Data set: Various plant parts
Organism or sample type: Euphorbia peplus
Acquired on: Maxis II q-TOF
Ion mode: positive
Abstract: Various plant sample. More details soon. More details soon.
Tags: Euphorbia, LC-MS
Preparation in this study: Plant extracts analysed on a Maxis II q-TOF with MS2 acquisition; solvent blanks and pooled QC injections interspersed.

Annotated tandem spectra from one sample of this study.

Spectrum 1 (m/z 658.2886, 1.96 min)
106.028 (19) C6H4NO+; 124.038 (100) C6H6NO2+; 171.116 (10) C13H15+; 213.124 (8) C15H17O+; 239.139 (8);
244.262 (10) C15H34NO+; 249.163 (12) C19H21+; 267.173 (33) C19H23O+; 268.178 (8); 277.156 (20) C20H21O+;
285.184 (18) C19H25O2+; 295.168 (65) C20H23O2+; 296.170 (9); 297.180 (8); 313.179 (26) C20H25O3+;
355.190 (14) C22H27O4+; 415.209 (15) C24H31O6+; 418.200 (23) C26H28NO4+; 436.211 (20); 468.237 (11) C27H34NO6+ (loss of C7H10O6);
478.224 (21); 479.226 (8); 496.231 (9) C28H34NO7+ (loss of C6H10O5); 538.241 (21) C30H36NO8+ (loss of C4H8O4); 556.256 (7) C30H38NO9+ (loss of C4H6O3);
598.260 (19) C32H40NO10+ (loss of C2H4O2); 599.260 (9); 658.288 (47) C34H44NO12+ (precursor)
Call: Likely formula C34H43NO12 ([M+H]+, ion C34H44NO12+).

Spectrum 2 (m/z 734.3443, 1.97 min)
105.034 (47) C7H5O+; 197.117 (28) C11H17O3+; 249.163 (15) C19H21+; 267.173 (30) C19H23O+; 277.158 (43) C20H21O+;
285.184 (12) C19H25O2+; 295.169 (100) C20H23O2+; 296.171 (20); 313.179 (55) C20H25O3+; 314.181 (12);
337.179 (29) C22H25O3+; 355.190 (71) C22H27O4+; 356.192 (18); 373.200 (39) C22H29O5+; 397.200 (19) C24H29O5+;
415.210 (45) C24H31O6+; 416.213 (13); 417.205 (14) C27H29O4+; 433.221 (13) C24H33O7+; 457.220 (12) C26H33O7+;
459.216 (12) C22H35O10+; 475.232 (25); 477.226 (17); 519.237 (13) C24H39O12+; 535.254 (19) C28H39O10+ (loss of C9H13NO4);
537.247 (18); 597.268 (17) C33H41O10+ (loss of C4H11NO4); 657.290 (19) C35H45O12+ (loss of C2H7NO2)
Call: Likely formula C37H48O14 ([M+NH4]+, ion C37H52NO14+).

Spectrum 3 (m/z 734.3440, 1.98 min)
105.034 (46) C7H5O+; 197.117 (29) C11H17O3+; 249.162 (15) C19H21+; 267.173 (29) C19H23O+; 277.158 (43) C20H21O+;
285.183 (11) C19H25O2+; 295.168 (100) C20H23O2+; 296.172 (22); 313.179 (53) C20H25O3+; 314.181 (13);
337.179 (31) C22H25O3+; 355.190 (68) C22H27O4+; 356.193 (17); 373.200 (40) C22H29O5+; 397.199 (20) C24H29O5+;
399.194 (10) C27H27O3+; 415.211 (44); 416.212 (12); 417.206 (13); 433.221 (12) C24H33O7+;
457.220 (11) C26H33O7+; 475.232 (23); 477.227 (16); 519.237 (12) C24H39O12+; 535.253 (17) C28H39O10+ (loss of C9H13NO4);
537.247 (16); 597.268 (16) C33H41O10+ (loss of C4H11NO4); 657.290 (16) C35H45O12+ (loss of C2H7NO2)
Call: Likely formula C37H48O14 ([M+NH4]+, ion C37H52NO14+).

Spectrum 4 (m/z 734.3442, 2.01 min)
105.034 (49) C7H5O+; 197.117 (28) C11H17O3+; 249.163 (16) C19H21+; 267.173 (30) C19H23O+; 277.158 (43) C20H21O+;
285.183 (13) C19H25O2+; 295.169 (100) C20H23O2+; 296.171 (21); 313.179 (54) C20H25O3+; 314.181 (12);
337.179 (28) C22H25O3+; 355.190 (67) C22H27O4+; 356.192 (19); 373.200 (38) C22H29O5+; 397.200 (18) C24H29O5+;
415.210 (43) C24H31O6+; 416.213 (12); 417.207 (12); 433.220 (12) C24H33O7+; 457.219 (11) C26H33O7+;
459.215 (11); 475.232 (22); 477.227 (15); 519.237 (12) C24H39O12+; 535.254 (15) C28H39O10+ (loss of C9H13NO4);
537.248 (14); 597.267 (15) C33H41O10+ (loss of C4H11NO4); 657.290 (15) C35H45O12+ (loss of C2H7NO2)
Call: Likely formula C37H48O14 ([M+NH4]+, ion C37H52NO14+).

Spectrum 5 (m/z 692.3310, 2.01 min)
105.034 (73) C7H5O+; 109.101 (18) C8H13+; 187.111 (10) C13H15O+; 249.163 (15) C19H21+; 253.157 (9) C18H21O+;
267.174 (39) C19H23O+; 277.157 (33) C20H21O+; 285.184 (25) C19H25O2+; 295.168 (100) C20H23O2+; 296.171 (24);
313.178 (95) C20H25O3+; 314.182 (19); 331.188 (19) C20H27O4+; 337.179 (19) C22H25O3+; 355.189 (58) C22H27O4+;
356.192 (15); 373.200 (90) C22H29O5+; 374.202 (20); 391.209 (12) C22H31O6+; 415.209 (31) C24H31O6+;
417.204 (15); 433.220 (30) C24H33O7+; 435.214 (10) C27H31O5+; 477.227 (22) C22H37O11+; 537.246 (21);
555.258 (15) C31H39O9+ (loss of C4H11NO4); 597.268 (13) C33H41O10+ (loss of C2H9NO3); 615.281 (27) C33H43O11+ (loss of C2H7NO2)
Call: Ion formula C35H50NO13+; adduct and structure open.

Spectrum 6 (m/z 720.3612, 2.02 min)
105.033 (67) C7H5O+; 217.087 (12) C13H13O3+; 225.125 (9) C16H17O+; 249.161 (13) C19H21+; 267.174 (33) C19H23O+;
277.157 (24) C20H21O+; 285.185 (19) C19H25O2+; 295.168 (100) C20H23O2+; 296.171 (17); 313.177 (98) C20H25O3+;
314.182 (27); 331.186 (23) C20H27O4+; 355.187 (31) C22H27O4+; 373.201 (37) C22H29O5+; 374.202 (11);
383.222 (14); 391.209 (11); 401.231 (20) C24H33O5+; 417.202 (10); 435.213 (11) C27H31O5+;
443.245 (12); 461.251 (15) C26H37O7+; 477.218 (9); 495.235 (15) C29H35O7+; 521.271 (21) C28H41O9+ (loss of C9H13NO4);
555.250 (10); 625.295 (10) C35H45O10+ (loss of C2H9NO3); 643.312 (14) C35H47O11+ (loss of C2H7NO2)
Call: Likely formula C37H50O13 ([M+NH4]+, ion C37H54NO13+).
Chance of each structure for C37H50O13 [M+NH4]+: CCC(C)C(=O)CC12C(OC(C)=O)C(OC(C)=O)CC(C)(O)C13OC(C)(C)C(C(OC(=O)C(C)C)C2OC(=O)c1ccccc1)C3OC(C)=O 0.10; not listed 0.90

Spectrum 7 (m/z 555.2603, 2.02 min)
105.033 (26) C7H5O+; 121.064 (5) C8H9O+; 159.115 (18) C12H15+; 171.117 (13) C13H15+; 175.111 (18) C12H15O+;
187.111 (9) C13H15O+; 267.173 (16) C19H23O+; 277.158 (90) C20H21O+; 278.163 (18); 279.169 (6);
295.167 (100) C20H23O2+; 296.173 (19); 297.182 (19) C20H25O2+; 298.186 (6); 313.175 (27) C20H25O3+;
314.182 (6); 321.128 (7); 337.183 (15) C15H29O8+; 355.191 (7); 399.195 (14);
417.215 (29) C20H33O9+ (loss of C11H6); 418.236 (6); 459.210 (8) C29H31O5+ (loss of C2H8O4); 477.226 (22) C29H33O6+ (loss of C2H6O3); 478.235 (6);
495.240 (23) C29H35O7+ (loss of C2H4O2); 496.231 (7); 537.251 (8) C31H37O8+ (loss of H2O)
Call: Likely formula C31H38O9 ([M+H]+, ion C31H39O9+).

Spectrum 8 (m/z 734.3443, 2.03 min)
105.034 (45) C7H5O+; 197.117 (28) C11H17O3+; 249.163 (16) C19H21+; 267.173 (29) C19H23O+; 277.158 (42) C20H21O+;
285.183 (11) C19H25O2+; 295.168 (100) C20H23O2+; 296.171 (21); 313.179 (55) C20H25O3+; 314.182 (13);
337.178 (32) C22H25O3+; 355.190 (71) C22H27O4+; 356.192 (18); 373.200 (40) C22H29O5+; 397.199 (21) C24H29O5+;
415.211 (48) C24H31O6+; 416.214 (13); 417.206 (14); 433.221 (14) C24H33O7+; 457.221 (12) C26H33O7+;
459.216 (12) C22H35O10+; 475.233 (25); 477.228 (19); 519.236 (14) C24H39O12+; 535.253 (20) C28H39O10+ (loss of C9H13NO4);
537.248 (17); 597.268 (17) C33H41O10+ (loss of C4H11NO4); 657.290 (18) C35H45O12+ (loss of C2H7NO2)
Call: Likely formula C37H48O14 ([M+NH4]+, ion C37H52NO14+).

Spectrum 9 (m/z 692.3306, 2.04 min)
105.033 (75) C7H5O+; 109.100 (17) C8H13+; 249.162 (15) C19H21+; 267.172 (44) C19H23O+; 277.157 (34) C20H21O+;
285.184 (24) C19H25O2+; 295.168 (100) C20H23O2+; 296.171 (24); 313.178 (93) C20H25O3+; 314.181 (20);
331.189 (23) C20H27O4+; 337.178 (20) C22H25O3+; 355.189 (65) C22H27O4+; 356.191 (17); 373.199 (91) C22H29O5+;
374.203 (18); 391.211 (11) C22H31O6+; 415.210 (33) C24H31O6+; 417.205 (16); 433.220 (29) C24H33O7+;
475.231 (10) C26H35O8+; 477.227 (24) C22H37O11+; 493.241 (12) C26H37O9+ (loss of C9H13NO4); 537.246 (23) C24H41O13+ (loss of C11H9N); 555.255 (19) C31H39O9+ (loss of C4H11NO4);
597.268 (12) C33H41O10+ (loss of C2H9NO3); 615.278 (28) C33H43O11+ (loss of C2H7NO2); 616.281 (10)
Call: Likely formula C35H46O13 ([M+NH4]+, ion C35H50NO13+).

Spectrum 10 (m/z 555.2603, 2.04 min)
105.034 (22) C7H5O+; 121.066 (6); 159.113 (13); 171.115 (15) C13H15+; 173.092 (5);
175.110 (11) C12H15O+; 187.112 (14) C13H15O+; 189.127 (4) C13H17O+; 253.159 (5) C18H21O+; 267.172 (11) C19H23O+;
277.157 (84) C20H21O+; 278.160 (19); 279.173 (6) C20H23O+; 295.167 (100) C20H23O2+; 296.171 (15);
297.183 (21) C20H25O2+; 298.186 (4); 313.179 (28) C20H25O3+; 337.174 (11); 355.184 (5);
399.194 (9); 417.214 (21) C20H33O9+ (loss of C11H6); 418.212 (7); 477.228 (24) C29H33O6+ (loss of C2H6O3); 478.228 (7);
495.234 (19) C29H35O7+ (loss of C2H4O2); 496.244 (6); 537.251 (8) C31H37O8+ (loss of H2O)
Call: Likely formula C31H38O9 ([M+H]+, ion C31H39O9+).

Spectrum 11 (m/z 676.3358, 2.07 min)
105.033 (26) C7H5O+; 121.065 (9) C8H9O+; 159.117 (12) C12H15+; 171.117 (12) C13H15+; 251.180 (8) C19H23+;
261.162 (100) C20H21+; 262.167 (24); 267.173 (3); 279.173 (83) C20H23O+; 280.176 (16);
295.166 (4) C20H23O2+; 297.184 (15) C20H25O2+; 298.184 (3); 313.177 (7) C20H25O3+; 321.184 (25) C22H25O2+;
322.185 (6); 331.187 (3); 339.192 (8) C22H27O3+; 383.200 (6); 401.209 (17);
402.210 (4); 443.220 (24); 444.224 (6); 461.231 (97); 462.234 (30);
463.236 (5); 521.250 (8); 539.260 (3)
Call: Likely formula C35H46O12 ([M+NH4]+, ion C35H50NO12+).

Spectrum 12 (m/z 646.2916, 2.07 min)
105.033 (100) C7H5O+; 123.080 (10) C8H11O+; 149.098 (9); 151.075 (22) C9H11O2+; 175.075 (16) C11H11O2+;
193.084 (23) C11H13O3+; 235.094 (11) C13H15O4+; 271.167 (11) C18H23O2+; 281.152 (20) C19H21O2+; 283.170 (15) C19H23O2+;
299.163 (44) C19H23O3+; 301.178 (12) C19H25O3+; 309.147 (14) C20H21O3+; 311.164 (20) C20H23O3+; 317.173 (10) C19H25O4+;
327.158 (29) C20H23O4+; 329.171 (19) C20H25O4+; 341.172 (11) C21H25O4+; 345.169 (11) C20H25O5+; 359.187 (10);
387.185 (10) C15H31O11+; 421.202 (11); 449.197 (9); 469.220 (10) C27H33O7+ (loss of C6H11NO5); 481.224 (25);
509.216 (19) C29H33O8+ (loss of C4H11NO4); 569.236 (52) C31H37O10+ (loss of C2H7NO2); 570.237 (16)
Call: Likely formula C33H40O12 ([M+NH4]+, ion C33H44NO12+).

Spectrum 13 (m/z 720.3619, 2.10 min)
105.034 (57) C7H5O+; 124.039 (9); 213.126 (9) C15H17O+; 217.085 (11) C13H13O3+; 249.163 (11) C19H21+;
253.157 (9) C18H21O+; 267.173 (32) C19H23O+; 277.159 (20) C20H21O+; 285.182 (24) C19H25O2+; 295.168 (90) C20H23O2+;
296.170 (16); 313.178 (100) C20H25O3+; 314.181 (19); 331.188 (30) C20H27O4+; 355.189 (31) C22H27O4+;
373.199 (35) C22H29O5+; 374.204 (10); 383.221 (14) C24H31O4+; 401.231 (21) C24H33O5+; 417.205 (14);
435.217 (9); 443.239 (12) C26H35O6+; 461.252 (20) C26H37O7+; 495.237 (16); 521.271 (20) C28H41O9+ (loss of C9H13NO4);
555.259 (9) C31H39O9+ (loss of C6H15NO4); 625.302 (9) C35H45O10+ (loss of C2H9NO3); 643.312 (13) C35H47O11+ (loss of C2H7NO2)
Call: Likely formula C37H50O13 ([M+NH4]+, ion C37H54NO13+).
Chance of each structure for C37H50O13 [M+NH4]+: CCC(C)C(=O)CC12C(OC(C)=O)C(OC(C)=O)CC(C)(O)C13OC(C)(C)C(C(OC(=O)C(C)C)C2OC(=O)c1ccccc1)C3OC(C)=O 0.10; not listed 0.90

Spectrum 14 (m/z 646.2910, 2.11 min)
105.033 (100) C7H5O+; 106.038 (9); 123.079 (9) C8H11O+; 151.075 (19) C9H11O2+; 175.073 (11) C11H11O2+;
193.084 (18) C11H13O3+; 235.095 (11) C13H15O4+; 265.157 (9) C19H21O+; 281.152 (18) C19H21O2+; 283.168 (17) C19H23O2+;
299.161 (45) C19H23O3+; 300.167 (9); 301.180 (12) C19H25O3+; 309.146 (13) C20H21O3+; 311.163 (18) C20H23O3+;
317.170 (12); 327.156 (25) C20H23O4+; 328.161 (8); 329.172 (28) C20H25O4+; 341.178 (10) C14H29O9+;
345.165 (8); 359.187 (9); 387.177 (10) C22H27O6+; 469.226 (9); 481.222 (17);
509.214 (26) C29H33O8+ (loss of C4H11NO4); 569.237 (54) C31H37O10+ (loss of C2H7NO2); 570.239 (17)
Call: Likely formula C33H40O12 ([M+NH4]+, ion C33H44NO12+).

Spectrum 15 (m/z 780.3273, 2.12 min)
105.034 (74) C7H5O+; 106.029 (32) C6H4NO+; 124.039 (76) C6H6NO2+; 260.127 (18) C15H18NO3+; 267.173 (27) C19H23O+;
277.157 (40) C20H21O+; 295.168 (84) C20H23O2+; 296.172 (18); 313.178 (33) C20H25O3+; 337.179 (16) C22H25O3+;
355.190 (26) C22H27O4+; 400.191 (19); 418.200 (51) C26H28NO4+; 436.209 (31) C26H30NO5+; 460.211 (20);
478.222 (64); 479.226 (20); 496.233 (39); 538.243 (47); 539.246 (15);
556.254 (45); 598.264 (42); 600.258 (26) C35H38NO8+ (loss of C6H12O6); 660.280 (41) C37H42NO10+ (loss of C4H8O4); 661.284 (16);
720.301 (100) C39H46NO12+ (loss of C2H4O2); 721.305 (48); 780.321 (50) C41H50NO14+ (precursor)
Call: Likely formula C41H49NO14 ([M+H]+, ion C41H50NO14+).

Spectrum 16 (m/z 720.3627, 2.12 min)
105.034 (60) C7H5O+; 124.039 (11); 217.086 (10) C13H13O3+; 225.127 (10) C16H17O+; 249.163 (10) C19H21+;
267.173 (29) C19H23O+; 277.157 (17) C20H21O+; 285.184 (26) C19H25O2+; 295.168 (85) C20H23O2+; 296.171 (14);
311.164 (10) C20H23O3+; 313.178 (100) C20H25O3+; 314.183 (22); 331.188 (29) C20H27O4+; 355.188 (28) C22H27O4+;
373.200 (33) C22H29O5+; 383.219 (12) C24H31O4+; 401.227 (20) C24H33O5+; 417.202 (12); 433.214 (9);
435.216 (12) C27H31O5+; 443.240 (13) C26H35O6+; 461.252 (15); 495.234 (15) C29H35O7+; 521.271 (20) C28H41O9+ (loss of C9H13NO4);
555.259 (9) C31H39O9+ (loss of C6H15NO4); 625.299 (8) C35H45O10+ (loss of C2H9NO3); 643.308 (13) C35H47O11+ (loss of C2H7NO2)
Call: Likely formula C37H50O13 ([M+NH4]+, ion C37H54NO13+).
Chance of each structure for C37H50O13 [M+NH4]+: CCC(C)C(=O)CC12C(OC(C)=O)C(OC(C)=O)CC(C)(O)C13OC(C)(C)C(C(OC(=O)C(C)C)C2OC(=O)c1ccccc1)C3OC(C)=O 0.10; not listed 0.90

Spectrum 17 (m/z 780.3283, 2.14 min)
105.034 (51) C7H5O+; 106.030 (21) C6H4NO+; 124.039 (58) C6H6NO2+; 260.128 (15) C15H18NO3+; 267.173 (21) C19H23O+;
277.158 (31) C20H21O+; 295.168 (63) C20H23O2+; 296.171 (15); 313.179 (25) C20H25O3+; 355.189 (22) C22H27O4+;
400.190 (16) C26H26NO3+; 418.201 (39); 436.211 (27) C26H30NO5+; 460.211 (14) C28H30NO5+; 478.222 (48);
479.225 (15); 496.232 (31); 538.243 (37); 539.244 (13); 556.255 (36);
557.257 (13); 598.264 (35) C32H40NO10+ (loss of C9H10O4); 600.261 (21); 660.280 (37) C37H42NO10+ (loss of C4H8O4); 661.282 (15);
720.303 (100) C39H46NO12+ (loss of C2H4O2); 721.306 (39); 780.323 (41) C41H50NO14+ (precursor)
Call: Likely formula C41H49NO14 ([M+H]+, ion C41H50NO14+).

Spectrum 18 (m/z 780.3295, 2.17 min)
105.034 (35) C7H5O+; 106.030 (15) C6H4NO+; 124.039 (40) C6H6NO2+; 260.128 (11) C15H18NO3+; 267.174 (14) C19H23O+;
277.157 (24) C20H21O+; 295.169 (44) C20H23O2+; 313.178 (20) C20H25O3+; 355.190 (17) C22H27O4+; 400.191 (11);
418.200 (29) C26H28NO4+; 436.212 (19); 460.211 (11); 478.223 (36); 479.225 (12);
496.232 (25); 538.244 (29); 539.245 (10); 556.253 (28); 557.256 (10);
598.265 (27) C32H40NO10+ (loss of C9H10O4); 599.267 (10); 600.259 (16) C35H38NO8+ (loss of C6H12O6); 660.280 (29) C37H42NO10+ (loss of C4H8O4); 661.283 (12);
720.303 (100) C39H46NO12+ (loss of C2H4O2); 721.305 (32); 780.323 (39) C41H50NO14+ (precursor)
Call: Likely formula C41H49NO14 ([M+H]+, ion C41H50NO14+).

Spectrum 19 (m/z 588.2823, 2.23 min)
105.034 (66) C7H5O+; 106.036 (5); 123.079 (5) C8H11O+; 125.096 (10) C8H13O+; 135.081 (6) C9H11O+;
149.098 (6); 167.073 (6); 187.109 (7); 209.117 (7) C12H17O3+; 227.144 (6) C16H19O+;
265.156 (6) C19H21O+; 283.166 (19) C19H23O2+; 284.170 (5); 293.153 (8) C20H21O2+; 301.177 (12) C19H25O3+;
309.143 (6); 311.163 (27) C20H23O3+; 312.166 (11); 327.117 (6); 329.172 (53) C20H25O4+;
330.174 (9); 371.184 (6) C22H27O5+; 389.192 (6) C22H29O6+ (loss of C9H13NO4); 433.197 (7); 451.207 (12) C27H31O6+ (loss of C4H11NO4);
493.218 (11) C29H33O7+ (loss of C2H9NO3); 511.232 (100) C29H35O8+ (loss of C2H7NO2); 512.233 (31)
Call: Likely formula C31H38O10 ([M+NH4]+, ion C31H42NO10+).

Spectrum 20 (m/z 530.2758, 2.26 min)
79.057 (2); 93.070 (2); 97.102 (4); 105.033 (41) C7H5O+; 106.038 (5);
125.094 (4) C8H13O+; 189.091 (5) C12H13O2+; 193.120 (3); 235.096 (2); 253.155 (2);
257.155 (3); 267.174 (4) C19H23O+; 285.182 (6) C19H25O2+; 286.186 (2); 295.162 (5);
313.179 (31) C20H25O3+; 314.181 (6); 329.136 (3); 331.188 (18) C20H27O4+ (loss of C9H13NO4); 332.192 (6);
417.201 (3); 435.217 (13) C27H31O5+ (loss of C2H9NO3); 436.216 (4); 453.226 (100) C27H33O6+ (loss of C2H7NO2); 454.230 (29);
455.228 (3)
Call: Likely formula C29H36O8 ([M+NH4]+, ion C29H40NO8+).

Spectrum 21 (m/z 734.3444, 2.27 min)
105.034 (44) C7H5O+; 197.117 (25) C11H17O3+; 249.163 (16) C19H21+; 267.173 (28) C19H23O+; 277.158 (44) C20H21O+;
295.168 (100) C20H23O2+; 296.172 (22); 313.179 (53) C20H25O3+; 314.181 (12); 337.179 (31) C22H25O3+;
355.190 (74) C22H27O4+; 356.193 (18); 373.200 (41) C22H29O5+; 397.200 (23) C24H29O5+; 415.211 (53) C24H31O6+;
416.214 (14); 417.206 (15); 433.221 (14) C24H33O7+; 457.220 (15) C26H33O7+; 459.216 (14) C22H35O10+;
475.232 (30); 477.227 (20); 519.237 (17) C24H39O12+; 535.253 (21) C28H39O10+ (loss of C9H13NO4); 537.247 (20);
597.267 (20) C33H41O10+ (loss of C4H11NO4); 639.279 (12) C35H43O11+ (loss of C2H9NO3); 657.290 (22) C35H45O12+ (loss of C2H7NO2)
Call: Likely formula C37H48O14 ([M+NH4]+, ion C37H52NO14+).

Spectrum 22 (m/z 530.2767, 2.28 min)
97.102 (2); 105.033 (53) C7H5O+; 106.036 (3); 189.089 (4); 217.085 (2);
229.157 (2); 257.153 (3); 285.183 (6) C19H25O2+; 295.168 (12) C20H23O2+; 311.127 (2);
313.178 (23) C20H25O3+; 314.179 (7); 329.137 (5) C19H21O5+; 331.189 (18) C20H27O4+ (loss of C9H13NO4); 332.195 (3);
417.206 (2); 435.214 (13) C27H31O5+ (loss of C2H9NO3); 436.217 (5); 453.226 (100) C27H33O6+ (loss of C2H7NO2); 454.228 (32);
454.292 (2); 455.232 (5)
Call: Likely formula C29H36O8 ([M+NH4]+, ion C29H40NO8+).
